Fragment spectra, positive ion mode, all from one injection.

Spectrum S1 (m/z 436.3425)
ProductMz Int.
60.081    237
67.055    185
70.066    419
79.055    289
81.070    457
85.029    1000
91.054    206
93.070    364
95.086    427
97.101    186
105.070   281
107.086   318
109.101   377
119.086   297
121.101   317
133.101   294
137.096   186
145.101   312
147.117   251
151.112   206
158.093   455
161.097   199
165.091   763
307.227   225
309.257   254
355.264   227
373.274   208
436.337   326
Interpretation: Ion formula C26H46NO4+; adduct and structure open. Confidence 0.95. RT = 272 s.
Peaks: 373.274 = C24H37O3+; 355.264 = C24H35O2+; 309.257 = C23H33+; 307.227 = C19H31O3+; 165.091 = C10H13O2+; 161.097 = C11H13O+; 151.112 = C10H15O+; 147.117 = C11H15+; 145.101 = C11H13+; 137.096 = C9H13O+; 133.101 = C10H13+; 119.086 = C9H11+; 109.101 = C8H13+; 107.086 = C8H11+; 105.070 = C8H9+; 97.101 = C7H13+; 95.086 = C7H11+; 93.070 = C7H9+; 91.054 = C7H7+; 85.029 = C4H5O2+; 81.070 = C6H9+; 79.055 = C6H7+; 70.066 = C4H8N+; 67.055 = C5H7+; 60.081 = C3H10N+

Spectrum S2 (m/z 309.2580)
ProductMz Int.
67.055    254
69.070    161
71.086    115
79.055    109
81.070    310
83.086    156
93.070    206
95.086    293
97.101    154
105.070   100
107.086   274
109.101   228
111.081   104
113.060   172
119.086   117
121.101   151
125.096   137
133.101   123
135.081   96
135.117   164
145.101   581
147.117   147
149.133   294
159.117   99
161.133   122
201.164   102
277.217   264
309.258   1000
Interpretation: Ion formula C23H33+; adduct and structure open. May be an in-source fragment. Confidence 0.96. RT = 272 s.
Peaks: 309.258 = C23H33+ precursor; 201.164 = C15H21+; 161.133 = C12H17+; 159.117 = C12H15+; 149.133 = C11H17+; 147.117 = C11H15+; 145.101 = C11H13+; 135.117 = C10H15+; 133.101 = C10H13+; 119.086 = C9H11+; 109.101 = C8H13+; 107.086 = C8H11+; 105.070 = C8H9+; 97.101 = C7H13+; 95.086 = C7H11+; 93.070 = C7H9+; 83.086 = C6H11+; 81.070 = C6H9+; 79.055 = C6H7+; 71.086 = C5H11+; 69.070 = C5H9+; 67.055 = C5H7+

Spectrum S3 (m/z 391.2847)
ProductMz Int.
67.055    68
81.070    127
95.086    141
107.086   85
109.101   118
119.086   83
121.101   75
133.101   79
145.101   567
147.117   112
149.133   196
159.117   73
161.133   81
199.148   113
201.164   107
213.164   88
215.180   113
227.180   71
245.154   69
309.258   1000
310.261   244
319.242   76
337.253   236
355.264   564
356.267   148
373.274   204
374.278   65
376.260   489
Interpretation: Level 2: 12-Ketolithocholic acid | C24H38O4 | [M+H]+ | C(=O)(O)CCC(C)C1CCC2C3CCC4CC(O)CCC4(C)C3CC(=O)C12C. RT = 272 s.
Peaks: 373.274 = C24H37O3+; 355.264 = C24H35O2+; 337.253 = C24H33O+; 319.242 = C24H31+; 309.258 = C23H33+; 245.154 = C16H21O2+; 227.180 = C17H23+; 215.180 = C16H23+; 213.164 = C16H21+; 201.164 = C15H21+; 199.148 = C15H19+; 161.133 = C12H17+; 159.117 = C12H15+; 149.133 = C11H17+; 147.117 = C11H15+; 145.101 = C11H13+; 133.101 = C10H13+; 119.086 = C9H11+; 109.101 = C8H13+; 107.086 = C8H11+; 95.086 = C7H11+; 81.070 = C6H9+; 67.055 = C5H7+

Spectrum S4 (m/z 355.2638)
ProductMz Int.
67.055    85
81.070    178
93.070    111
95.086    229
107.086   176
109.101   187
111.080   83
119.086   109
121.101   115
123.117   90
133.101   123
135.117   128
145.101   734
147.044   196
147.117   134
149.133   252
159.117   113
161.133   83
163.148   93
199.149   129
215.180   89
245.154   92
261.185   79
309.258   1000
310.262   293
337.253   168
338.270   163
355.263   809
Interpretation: Ion formula C24H35O2+; adduct and structure open. Class: Steroids and steroid derivatives. Confidence 1.00. RT = 273 s.
Peaks: 355.263 = C24H35O2+ precursor; 337.253 = C24H33O+; 309.258 = C23H33+; 261.185 = C17H25O2+; 245.154 = C16H21O2+; 215.180 = C16H23+; 199.149 = C15H19+; 163.148 = C12H19+; 161.133 = C12H17+; 159.117 = C12H15+; 149.133 = C11H17+; 147.117 = C11H15+; 147.044 = C9H7O2+; 145.101 = C11H13+; 135.117 = C10H15+; 133.101 = C10H13+; 123.117 = C9H15+; 119.086 = C9H11+; 111.080 = C7H11O+; 109.101 = C8H13+; 107.086 = C8H11+; 95.086 = C7H11+; 93.070 = C7H9+; 81.070 = C6H9+; 67.055 = C5H7+

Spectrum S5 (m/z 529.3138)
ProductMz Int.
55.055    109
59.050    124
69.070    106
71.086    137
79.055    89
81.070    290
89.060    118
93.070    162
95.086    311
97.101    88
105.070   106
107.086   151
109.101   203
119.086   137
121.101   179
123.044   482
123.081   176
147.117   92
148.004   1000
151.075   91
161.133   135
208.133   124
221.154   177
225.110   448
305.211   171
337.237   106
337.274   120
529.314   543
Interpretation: Ion C23H45F3N4O4P+; neutral C23H44F3N4O4P, RDBE 3; structure open. RT = 273 s.
Peaks: 529.314 = C23H45F3N4O4P+ precursor; 161.133 = C12H17+; 147.117 = C11H15+; 123.081 = C8H11O+; 119.086 = C9H11+; 109.101 = C8H13+; 107.086 = C8H11+; 105.070 = C8H9+; 97.101 = C7H13+; 95.086 = C7H11+; 93.070 = C7H9+; 81.070 = C6H9+; 71.086 = C5H11+; 69.070 = C5H9+; 59.050 = C3H7O+; 55.055 = C4H7+

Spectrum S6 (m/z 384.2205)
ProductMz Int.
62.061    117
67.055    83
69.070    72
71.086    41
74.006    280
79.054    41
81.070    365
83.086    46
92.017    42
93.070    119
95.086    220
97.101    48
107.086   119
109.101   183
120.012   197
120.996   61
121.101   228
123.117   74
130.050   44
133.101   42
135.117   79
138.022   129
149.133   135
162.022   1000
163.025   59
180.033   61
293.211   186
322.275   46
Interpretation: Ion formula C20H34NO4S+; adduct and structure open. Confidence 0.98. RT = 274 s.
Peaks: 293.211 = C18H29O3+; 180.033 = C5H10NO4S+; 162.022 = C5H8NO3S+; 149.133 = C11H17+; 138.022 = C3H8NO3S+; 135.117 = C10H15+; 133.101 = C10H13+; 130.050 = C5H8NO3+; 123.117 = C9H15+; 120.996 = C3H5O3S+; 120.012 = C3H6NO2S+; 109.101 = C8H13+; 107.086 = C8H11+; 97.101 = C7H13+; 95.086 = C7H11+; 93.070 = C7H9+; 92.017 = C2H6NOS+; 83.086 = C6H11+; 81.070 = C6H9+; 79.054 = C6H7+; 74.006 = C2H4NS+; 71.086 = C5H11+; 69.070 = C5H9+; 67.055 = C5H7+; 62.061 = C2H8NO+

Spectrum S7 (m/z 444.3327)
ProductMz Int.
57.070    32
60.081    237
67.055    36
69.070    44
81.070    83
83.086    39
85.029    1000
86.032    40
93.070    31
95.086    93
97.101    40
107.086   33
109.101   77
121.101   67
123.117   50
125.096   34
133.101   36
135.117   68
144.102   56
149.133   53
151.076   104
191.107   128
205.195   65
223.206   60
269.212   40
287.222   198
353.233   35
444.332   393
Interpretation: Level 3: CAR 17:1;O2 | C24H45NO6 | [M+H]+. The places of the oxygens and of any double bond are not determined. RT = 274 s.
Peaks: 444.332 = C24H46NO6+ precursor; 287.222 = C16H31O4+; 269.212 = C16H29O3+; 223.206 = C15H27O+; 205.195 = C15H25+; 191.107 = C12H15O2+; 151.076 = C9H11O2+; 149.133 = C11H17+; 144.102 = C7H14NO2+; 135.117 = C10H15+; 123.117 = C9H15+; 109.101 = C8H13+; 97.101 = C7H13+; 95.086 = C7H11+; 85.029 = C4H5O2+; 81.070 = C6H9+; 69.070 = C5H9+; 60.081 = C3H10N+

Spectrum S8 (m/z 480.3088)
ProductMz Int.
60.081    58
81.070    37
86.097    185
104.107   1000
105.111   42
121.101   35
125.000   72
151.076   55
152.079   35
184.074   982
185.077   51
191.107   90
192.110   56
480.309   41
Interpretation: lysophosphatidylcholine; LPC 15:1; C23H46NO7P; [M+H]+. RT = 276 s.
Peaks: 480.309 = C23H47NO7P+ precursor; 191.107 = C12H15O2+; 184.074 = C5H15NO4P+; 151.076 = C9H11O2+; 125.000 = C2H6O4P+; 104.107 = C5H14NO+; 86.097 = C5H12N+; 60.081 = C3H10N+

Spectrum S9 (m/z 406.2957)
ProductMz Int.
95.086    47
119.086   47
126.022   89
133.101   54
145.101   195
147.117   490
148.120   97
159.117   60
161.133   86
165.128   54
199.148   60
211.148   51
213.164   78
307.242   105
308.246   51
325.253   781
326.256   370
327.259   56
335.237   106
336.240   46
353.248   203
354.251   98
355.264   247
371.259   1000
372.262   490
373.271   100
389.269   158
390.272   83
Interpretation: Likely formula C24H36O4 ([M+NH4]+, ion C24H40NO4+). Confidence 0.98. RT = 277 s.
Structure candidates for C24H36O4 [M+NH4]+, most likely first: 3,12-Diketocholanic acid, CC(CCC(=O)O)C1CCC2C3CCC4CC(=O)CCC4(C)C3CC(=O)C12C, p=45%; 3,7-Diketocholanic acid, CC(CCC(=O)O)C1CCC2C3C(=O)CC4CC(=O)CCC4(C)C3CCC12C, p=7%; something else, p=48%
Peaks: 389.269 = C24H37O4+; 371.259 = C24H35O3+; 353.248 = C24H33O2+; 335.237 = C24H31O+; 325.253 = C23H33O+; 307.242 = C23H31+; 213.164 = C16H21+; 211.148 = C16H19+; 199.148 = C15H19+; 165.128 = C11H17O+; 161.133 = C12H17+; 159.117 = C12H15+; 147.117 = C11H15+; 145.101 = C11H13+; 133.101 = C10H13+; 119.086 = C9H11+; 95.086 = C7H11+

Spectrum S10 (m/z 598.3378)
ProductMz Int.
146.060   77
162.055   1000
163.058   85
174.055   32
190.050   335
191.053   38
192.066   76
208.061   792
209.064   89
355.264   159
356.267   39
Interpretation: No confident match or formula. RT = 278 s

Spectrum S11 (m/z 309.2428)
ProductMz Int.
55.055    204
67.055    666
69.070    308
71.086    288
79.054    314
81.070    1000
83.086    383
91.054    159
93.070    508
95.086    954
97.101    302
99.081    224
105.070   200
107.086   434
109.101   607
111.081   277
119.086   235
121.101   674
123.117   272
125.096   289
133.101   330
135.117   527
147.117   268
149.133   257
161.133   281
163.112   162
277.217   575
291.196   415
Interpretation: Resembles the [M+H]+ spectrum of FA 18:2;O (m/z 297.2424); the precursor differs by +C. Formula C19H32O3, [M+H]+. The link is tentative. RT = 278 s.
Peaks: 161.133 = C12H17+; 149.133 = C11H17+; 147.117 = C11H15+; 135.117 = C10H15+; 133.101 = C10H13+; 125.096 = C8H13O+; 123.117 = C9H15+; 119.086 = C9H11+; 111.081 = C7H11O+; 109.101 = C8H13+; 107.086 = C8H11+; 105.070 = C8H9+; 99.081 = C6H11O+; 97.101 = C7H13+; 95.086 = C7H11+; 93.070 = C7H9+; 91.054 = C7H7+; 83.086 = C6H11+; 81.070 = C6H9+; 79.054 = C6H7+; 71.086 = C5H11+; 69.070 = C5H9+; 67.055 = C5H7+; 55.055 = C4H7+

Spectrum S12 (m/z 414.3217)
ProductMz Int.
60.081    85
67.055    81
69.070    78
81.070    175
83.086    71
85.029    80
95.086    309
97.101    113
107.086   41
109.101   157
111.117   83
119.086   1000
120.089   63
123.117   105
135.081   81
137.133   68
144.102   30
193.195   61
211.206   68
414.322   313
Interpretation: Ion formula C23H44NO5+; adduct and structure open. Confidence 1.00. RT = 279 s.
Peaks: 414.322 = C23H44NO5+ precursor; 211.206 = C14H27O+; 193.195 = C14H25+; 137.133 = C10H17+; 135.081 = C9H11O+; 123.117 = C9H15+; 119.086 = C9H11+; 111.117 = C8H15+; 109.101 = C8H13+; 107.086 = C8H11+; 97.101 = C7H13+; 95.086 = C7H11+; 85.029 = C4H5O2+; 83.086 = C6H11+; 81.070 = C6H9+; 69.070 = C5H9+; 67.055 = C5H7+; 60.081 = C3H10N+

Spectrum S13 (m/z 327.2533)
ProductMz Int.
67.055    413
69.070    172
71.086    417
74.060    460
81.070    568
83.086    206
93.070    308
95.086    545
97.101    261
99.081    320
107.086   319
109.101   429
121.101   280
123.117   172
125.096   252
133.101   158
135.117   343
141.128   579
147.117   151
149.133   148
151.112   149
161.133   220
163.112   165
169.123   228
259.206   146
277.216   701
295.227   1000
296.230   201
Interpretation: Likely formula C19H34O4 ([M+H]+, ion C19H35O4+). Confidence 0.98. RT = 279 s.
Structure candidates for C19H34O4 [M+H]+, most likely first: CCCCCC(=O)CCCC(=O)CCCCCCCC(=O)OC (in silico), p=12%; something else, p=88%
Peaks: 295.227 = C18H31O3+; 277.216 = C18H29O2+; 259.206 = C18H27O+; 169.123 = C10H17O2+; 163.112 = C11H15O+; 161.133 = C12H17+; 151.112 = C10H15O+; 149.133 = C11H17+; 147.117 = C11H15+; 141.128 = C9H17O+; 135.117 = C10H15+; 133.101 = C10H13+; 125.096 = C8H13O+; 123.117 = C9H15+; 109.101 = C8H13+; 107.086 = C8H11+; 99.081 = C6H11O+; 97.101 = C7H13+; 95.086 = C7H11+; 93.070 = C7H9+; 83.086 = C6H11+; 81.070 = C6H9+; 71.086 = C5H11+; 69.070 = C5H9+; 67.055 = C5H7+

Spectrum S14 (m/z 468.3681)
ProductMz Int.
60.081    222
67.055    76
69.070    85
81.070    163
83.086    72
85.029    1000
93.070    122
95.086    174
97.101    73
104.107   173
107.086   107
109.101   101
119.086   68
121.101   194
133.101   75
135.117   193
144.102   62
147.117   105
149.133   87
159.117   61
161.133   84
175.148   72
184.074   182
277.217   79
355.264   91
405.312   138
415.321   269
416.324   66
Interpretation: Lipid: CAR 20:2;O (C27H49NO5, [M+H]+). RT = 281 s.
Peaks: 415.321 = C27H43O3+; 355.264 = C24H35O2+; 277.217 = C18H29O2+; 184.074 = C9H12O4+•; 175.148 = C13H19+; 161.133 = C12H17+; 159.117 = C12H15+; 149.133 = C11H17+; 147.117 = C11H15+; 144.102 = C7H14NO2+; 135.117 = C10H15+; 133.101 = C10H13+; 119.086 = C9H11+; 109.101 = C8H13+; 107.086 = C8H11+; 104.107 = C5H14NO+; 97.101 = C7H13+; 95.086 = C7H11+; 93.070 = C7H9+; 85.029 = C4H5O2+; 83.086 = C6H11+; 81.070 = C6H9+; 69.070 = C5H9+; 67.055 = C5H7+; 60.081 = C3H10N+

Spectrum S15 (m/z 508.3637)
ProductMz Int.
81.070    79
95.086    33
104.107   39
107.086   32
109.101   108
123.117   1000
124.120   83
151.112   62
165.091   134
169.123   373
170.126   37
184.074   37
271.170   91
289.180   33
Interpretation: Likely formula C29H46O6 ([M+NH4]+, ion C29H50NO6+). Confidence 0.93. RT = 281 s.
Peaks: 271.170 = C18H23O2+; 169.123 = C10H17O2+; 165.091 = C10H13O2+; 151.112 = C10H15O+; 123.117 = C9H15+; 109.101 = C8H13+; 81.070 = C6H9+

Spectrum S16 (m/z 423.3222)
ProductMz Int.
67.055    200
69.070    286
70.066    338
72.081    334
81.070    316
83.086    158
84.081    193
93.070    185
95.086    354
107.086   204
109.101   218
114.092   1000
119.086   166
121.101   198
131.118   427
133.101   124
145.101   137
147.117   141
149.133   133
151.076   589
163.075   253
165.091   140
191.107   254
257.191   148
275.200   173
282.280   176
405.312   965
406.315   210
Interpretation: Ion formula C24H43N2O4+; adduct and structure open. Confidence 0.92. RT = 282 s.
Peaks: 405.312 = C24H41N2O3+; 282.280 = C18H36NO+; 275.200 = C18H27O2+; 191.107 = C12H15O2+; 165.091 = C10H13O2+; 163.075 = C10H11O2+; 151.076 = C9H11O2+; 149.133 = C11H17+; 147.117 = C11H15+; 145.101 = C11H13+; 133.101 = C10H13+; 131.118 = C6H15N2O+; 119.086 = C9H11+; 114.092 = C6H12NO+; 109.101 = C8H13+; 107.086 = C8H11+; 95.086 = C7H11+; 93.070 = C7H9+; 84.081 = C5H10N+; 83.086 = C6H11+; 81.070 = C6H9+; 72.081 = C4H10N+; 70.066 = C4H8N+; 69.070 = C5H9+; 67.055 = C5H7+

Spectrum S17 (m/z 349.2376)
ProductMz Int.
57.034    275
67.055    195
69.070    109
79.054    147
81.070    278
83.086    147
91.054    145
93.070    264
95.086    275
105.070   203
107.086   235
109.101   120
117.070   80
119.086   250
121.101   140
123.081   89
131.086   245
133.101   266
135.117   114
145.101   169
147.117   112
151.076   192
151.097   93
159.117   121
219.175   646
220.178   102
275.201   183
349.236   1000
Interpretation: Ion formula C21H33O4+; adduct and structure open. Confidence 0.98. RT = 282 s.
Peaks: 349.236 = C21H33O4+ precursor; 275.201 = C18H27O2+; 219.175 = C15H23O+; 159.117 = C12H15+; 151.097 = C6H15O4+; 151.076 = C9H11O2+; 147.117 = C11H15+; 145.101 = C11H13+; 135.117 = C10H15+; 133.101 = C10H13+; 131.086 = C10H11+; 123.081 = C8H11O+; 119.086 = C9H11+; 117.070 = C9H9+; 109.101 = C8H13+; 107.086 = C8H11+; 105.070 = C8H9+; 95.086 = C7H11+; 93.070 = C7H9+; 91.054 = C7H7+; 83.086 = C6H11+; 81.070 = C6H9+; 79.054 = C6H7+; 69.070 = C5H9+; 67.055 = C5H7+; 57.034 = C3H5O+

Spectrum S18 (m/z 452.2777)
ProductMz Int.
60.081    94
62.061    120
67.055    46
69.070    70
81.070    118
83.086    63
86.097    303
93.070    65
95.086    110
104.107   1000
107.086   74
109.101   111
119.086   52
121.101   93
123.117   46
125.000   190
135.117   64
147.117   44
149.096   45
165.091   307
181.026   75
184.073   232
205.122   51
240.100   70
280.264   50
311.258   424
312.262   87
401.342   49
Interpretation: Ion formula C21H43NO7P+; adduct and structure open. Confidence 0.99. RT = 283 s.
Peaks: 311.258 = C19H35O3+; 280.264 = C18H34NO+; 240.100 = C8H19NO5P+; 205.122 = C13H17O2+; 184.073 = C5H15NO4P+; 181.026 = C5H10O5P+; 165.091 = C10H13O2+; 149.096 = C10H13O+; 147.117 = C11H15+; 135.117 = C10H15+; 125.000 = C2H6O4P+; 123.117 = C9H15+; 119.086 = C9H11+; 109.101 = C8H13+; 107.086 = C8H11+; 104.107 = C5H14NO+; 95.086 = C7H11+; 93.070 = C7H9+; 86.097 = C5H12N+; 83.086 = C6H11+; 81.070 = C6H9+; 69.070 = C5H9+; 67.055 = C5H7+; 62.061 = C2H8NO+; 60.081 = C3H10N+

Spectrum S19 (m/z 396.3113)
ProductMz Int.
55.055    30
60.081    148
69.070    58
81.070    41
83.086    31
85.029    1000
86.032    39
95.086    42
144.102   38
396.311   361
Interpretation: Level 3: CAR 16:2 | C23H41NO4 | [M+H]+. RT = 285 s.
Peaks: 396.311 = C23H42NO4+ precursor; 95.086 = C7H11+; 85.029 = C4H5O2+; 81.070 = C6H9+; 69.070 = C5H9+; 60.081 = C3H10N+

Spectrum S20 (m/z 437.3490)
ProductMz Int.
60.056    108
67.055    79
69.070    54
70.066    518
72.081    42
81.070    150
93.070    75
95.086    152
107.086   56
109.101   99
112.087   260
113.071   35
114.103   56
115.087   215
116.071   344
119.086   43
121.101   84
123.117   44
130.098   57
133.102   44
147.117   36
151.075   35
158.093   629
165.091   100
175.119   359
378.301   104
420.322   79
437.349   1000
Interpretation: Likely formula C24H44N4O3 ([M+H]+, ion C24H45N4O3+). Confidence 0.98. RT = 285 s.
Peaks: 437.349 = C24H45N4O3+ precursor; 420.322 = C24H42N3O3+; 378.301 = C23H40NO3+; 175.119 = C6H15N4O2+; 165.091 = C10H13O2+; 158.093 = C6H12N3O2+; 151.075 = C9H11O2+; 147.117 = C11H15+; 133.102 = C10H13+; 130.098 = C5H12N3O+; 123.117 = C9H15+; 119.086 = C9H11+; 116.071 = C5H10NO2+; 115.087 = C5H11N2O+; 114.103 = C5H12N3+; 113.071 = C5H9N2O+; 112.087 = C5H10N3+; 109.101 = C8H13+; 107.086 = C8H11+; 95.086 = C7H11+; 93.070 = C7H9+; 81.070 = C6H9+; 72.081 = C4H10N+; 70.066 = C4H8N+; 69.070 = C5H9+; 67.055 = C5H7+

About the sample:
Sample origin: Mus musculus
Mass spectrometer: Q Exactive
Study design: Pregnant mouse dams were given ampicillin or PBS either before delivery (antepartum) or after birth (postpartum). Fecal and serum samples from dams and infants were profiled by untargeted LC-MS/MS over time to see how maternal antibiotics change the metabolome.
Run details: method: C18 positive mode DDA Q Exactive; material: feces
Dataset: Maternal Infant Mouse Antibiotics
Tags: antibiotics, milk
Repository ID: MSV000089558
